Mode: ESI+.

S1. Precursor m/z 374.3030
strong (>30%): 374.302 [C22H41NNaO2+ (precursor)]
medium (5-30%): 123.083 133.102 [C10H13+] 145.102 [C11H13+] 159.116 183.065
weak (<5%): 163.149 [C12H19+]
Identity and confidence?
Composition C22H41NNaO2+; not identified further. This ion alone may not settle the call. Confidence 0.96. RT 460 s.

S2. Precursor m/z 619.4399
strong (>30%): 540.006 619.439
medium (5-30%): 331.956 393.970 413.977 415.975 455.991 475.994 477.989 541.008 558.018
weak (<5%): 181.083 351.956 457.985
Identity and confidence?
Not annotated. RT 448 s.

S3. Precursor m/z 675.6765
strong (>30%): 338.341 [C22H44NO+]
medium (5-30%): 97.102 [C7H13+] 109.101 [C8H13+] 111.117 [C8H15+] 121.101 [C9H13+] 123.042 128.107 [C7H14NO+] 135.117 [C10H15+] 149.132 [C11H17+] 303.305 [C22H39+] 321.315 [C22H41O+] 322.318 339.344 536.502
What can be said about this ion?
Composition C44H87N2O2+; not identified further. Confidence 0.99. RT 549 s.

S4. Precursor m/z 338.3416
strong (>30%): 83.086 [C6H11+] 95.086 [C7H11+] 97.065 [C6H9O+] 97.101 [C7H13+] 100.076 [C5H10NO+] 107.086 [C8H11+] 109.102 [C8H13+] 111.080 [C7H11O+] 114.092 [C6H12NO+] 121.102 [C9H13+] 125.096 [C8H13O+] 135.117 [C10H15+] 149.132 [C11H17+ loss of C11H27NO] 338.341 [C22H44NO+ (precursor)]
What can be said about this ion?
Composition C22H44NO+; not identified further. Class: Fatty Acyls. Confidence 1.00. RT 546 s.

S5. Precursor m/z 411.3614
strong (>30%): 95.087 [C7H11+] 107.086 [C8H11+] 109.101 [C8H13+] 119.086 [C9H11+] 121.102 [C9H13+] 123.117 [C9H15+] 133.100 145.099 147.115 161.132 [C12H17+] 175.147 177.163 [C13H21+] 189.165 [C14H21+] 203.179 [C15H23+]
Annotation?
Composition C29H47O+; not identified further. Confidence 0.99. RT 481 s.

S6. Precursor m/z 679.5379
strong (>30%): 536.503 [C34H66NO3+ loss of C2H10NO4P] 538.519 [C34H68NO3+ loss of C2H8NO4P] 539.522
medium (5-30%): 308.295 [C20H38NO+] 326.305 [C20H40NO2+] 520.510 [C34H66NO2+ loss of C2H10NO5P] 537.506 540.527
weak (<5%): 123.042 327.312 338.340 339.344
Annotation?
Lipid PE-Cer 34:0;O3 (C36H75N2O7P, [M+H]+); chains and positions are not fixed. Confidence 0.96. RT 555 s.

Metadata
Sample origin: Ceratotherium simum simum
Instrument: maXis
Preparation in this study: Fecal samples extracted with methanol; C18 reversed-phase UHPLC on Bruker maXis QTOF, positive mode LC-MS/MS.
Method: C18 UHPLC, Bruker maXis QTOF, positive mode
Extract: methanol
Material: feces
Study: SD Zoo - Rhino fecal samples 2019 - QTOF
